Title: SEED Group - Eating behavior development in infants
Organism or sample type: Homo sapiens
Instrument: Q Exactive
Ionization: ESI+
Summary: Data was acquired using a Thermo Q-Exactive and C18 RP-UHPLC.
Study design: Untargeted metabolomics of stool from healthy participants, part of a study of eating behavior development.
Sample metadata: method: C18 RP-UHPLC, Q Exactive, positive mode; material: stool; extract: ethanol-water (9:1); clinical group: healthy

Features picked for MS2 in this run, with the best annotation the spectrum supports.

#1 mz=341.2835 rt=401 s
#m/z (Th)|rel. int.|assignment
341.285|677|C24H37O+ precursor
323.273|999|C24H35+ (H2O lost)
282.279|373|
264.268|239|
213.163|233|C16H21+ (C8H16O lost)
135.117|167|C10H15+
109.101|196|C8H13+
95.085|234|C7H11+
85.065|197|C5H9O+
81.070|240|C6H9+
ID: Composition C24H37O+; not identified further.
Chance of each structure: CC(CCC=O)C1CCC2C3CCC4CC(O)CCC4(C)C3=CCC12C as [M+H-H2O]+ (4%); CC(=O)CCCC1CCC2C3CC=C4CC(O)CCC4(C)C3CCC12C as [M+H-H2O]+ (3%); Lithocholic acid, CC(CCC(=O)O)C1CCC2C3CCC4CC(O)CCC4(C)C3CCC12C as [M+H-2H2O]+ (3%); other (90%)

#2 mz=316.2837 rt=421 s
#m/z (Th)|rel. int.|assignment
299.257|999|C18H35O3+ (NH3 lost)
141.127|727|
123.117|400|C9H15+ (C9H23NO3 lost)
97.101|590|C7H13+
95.085|401|C7H11+
83.086|552|C6H11+
81.070|665|C6H9+
71.086|660|C5H11+
69.070|446|C5H9+
57.070|629|C4H9+
ID: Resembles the [M+NH4]+ spectrum of Neodihydroprotolichesterinic acid (CC1C(=O)OC(CCCCCCCCCC(C)(C)C)C1C(=O)O, m/z 344.2795); the precursor differs by -CO. So [M+NH4]+ of C18H34O3. The link is tentative.

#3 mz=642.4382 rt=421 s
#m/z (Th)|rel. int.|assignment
344.225|110|
343.222|393|
228.204|66|
227.200|999|C14H27O2+
205.107|13|
133.086|26|
89.060|45|C4H9O2+
73.029|235|C3H5O2+
71.086|12|
57.070|15|
ID: Likely formula C31H60O12 ([M+NH4]+, ion C31H64NO12+). Likely class: Carboxylic acids and derivatives.
Chance of each structure for C31H60O12 [M+NH4]+: CCCCCCCCCCCC(=O)OCCOCCOCCOCCOCCOCCOCCOCCOCCC(=O)O (49%); CCCCCCCCCCCC(=O)OCCOCCOCCOCCOCCOCCOCCOCCOCC(=O)OC (25%); other (26%)

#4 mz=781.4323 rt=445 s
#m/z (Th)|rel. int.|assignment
133.086|518|
121.101|442|C9H13+
119.085|462|C9H11+
107.086|445|C8H11+
95.085|663|C7H11+
93.070|653|C7H9+
89.060|999|
81.070|606|C6H9+
79.054|471|C6H7+
67.055|427|C5H7+
ID: Level 3: related to the [M+H]+ ion of 3-Ara-28-Glc-Bayogenin, CC1(C)CCC2(C(=O)OC3OC(CO)C(O)C(O)C3O)CCC3(C)C(=CCC4C5(C)CC(O)C(OC6OCC(O)C(O)C6O)C(C)(CO)C5CCC43C)C2C1, with -H2 (-2.0157 Da). Formula C41H64O14, [M+H]+. The link is tentative.

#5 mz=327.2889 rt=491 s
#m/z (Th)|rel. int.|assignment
141.127|917|C9H17O+ (C11H22O2 lost)
123.117|551|C9H15+
97.101|808|C7H13+
95.085|611|C7H11+
89.060|712|
83.086|732|C6H11+
81.070|930|C6H9+
71.086|999|C5H11+
69.070|683|C5H9+
57.070|876|C4H9+
ID: Likely formula C20H38O3 ([M+H]+, ion C20H39O3+).
Chance of each structure for C20H38O3 [M+H]+: ethyl 10-oxooctadecanoate, CCCCCCCCC(=O)CCCCCCCCC(=O)OCC (24%); other (76%)

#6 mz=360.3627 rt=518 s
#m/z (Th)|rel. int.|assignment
360.362|999|C25H46N+ precursor
269.302|20|
268.299|275|C18H38N+ (C7H8 lost)
92.057|7|
91.054|536|C7H7+
58.066|186|C3H8N+
ID: [M]+ of C25H46N: Cetalkonium, CCCCCCCCCCCCCCCC[N+](C)(C)Cc1ccccc1, or an isomer much like it.
Chance of each structure for C25H46N [M]+: Cetalkonium, CCCCCCCCCCCCCCCC[N+](C)(C)Cc1ccccc1 (97%); other (3%)

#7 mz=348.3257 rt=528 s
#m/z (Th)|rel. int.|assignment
348.326|999|C23H42NO+ precursor
112.076|124|C6H10NO+
109.101|18|C8H13+
95.085|40|C7H11+
86.096|163|C5H12N+
84.081|28|C5H10N+
83.085|16|C6H11+
81.070|28|C6H9+
69.070|65|C5H9+
67.054|18|C5H7+
ID: Composition C23H42NO+; not identified further.

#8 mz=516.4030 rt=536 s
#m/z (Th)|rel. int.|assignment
516.404|999|C32H54NO4+ precursor
499.386|159|
498.394|822|C32H52NO3+ (H2O lost)
452.388|208|C31H50NO+ (CH2O2 + H2O lost)
439.356|249|C30H47O2+ (C2H7NO2 lost)
135.117|134|C10H15+
130.050|437|C5H8NO3+
109.101|165|C8H13+
95.085|210|C7H11+
81.070|164|C6H9+
ID: Composition C32H54NO4+; not identified further.

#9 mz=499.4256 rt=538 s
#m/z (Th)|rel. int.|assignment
499.425|999|C32H55N2O2+ precursor
482.417|29|
481.415|153|C32H53N2O+ (H2O lost)
439.404|13|C30H51N2+ (C2H4O2 lost)
386.378|5|
226.950|6|
199.169|11|C12H23O2+
158.964|6|
95.085|6|
90.977|12|
ID: Likely formula C32H54N2O2 ([M+H]+, ion C32H55N2O2+).

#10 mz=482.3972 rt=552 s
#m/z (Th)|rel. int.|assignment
482.399|999|C32H52NO2+ precursor
465.392|35|
464.449|23|
464.389|356|C32H50NO+ (H2O lost)
282.278|23|C18H36NO+
264.268|394|C18H34N+
252.269|30|C17H34N+
236.237|122|C16H30N+
227.201|217|C14H27O2+
57.070|19|C4H9+
ID: Formula only (level 4): C32H51NO2, [M+H]+.

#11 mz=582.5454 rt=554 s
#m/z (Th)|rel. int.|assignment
564.536|38|
546.524|23|
528.513|22|
282.278|110|C18H36NO+
265.273|69|
264.268|999|C18H34N+
252.268|134|C17H34N+
82.065|38|
81.070|21|
59.050|25|
ID: [M+H]+ of Cer 36:1;O3, C36H71NO4.

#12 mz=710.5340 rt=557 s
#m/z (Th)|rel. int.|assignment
430.294|459|C26H40NO4+
412.284|227|C26H38NO3+
355.263|806|C24H35O2+
337.252|559|C24H33O+
319.242|216|C24H31+
309.257|999|C23H33+
245.153|218|C16H21O2+
199.148|199|C15H19+
149.132|215|C11H17+
145.101|505|C11H13+
ID: Likely formula C44H71NO6 ([M+H]+, ion C44H72NO6+). Likely class: Steroids and steroid derivatives.
Chance of each structure for C44H71NO6 [M+H]+: CCCCCC=CCC=CCCCCCCCC(=O)OC1CCC2(C)C(CCC3C2CC(=O)C2(C)C(C(C)CCC(=O)NCC(=O)O)CCC32)C1 (in silico) (20%); other (80%)
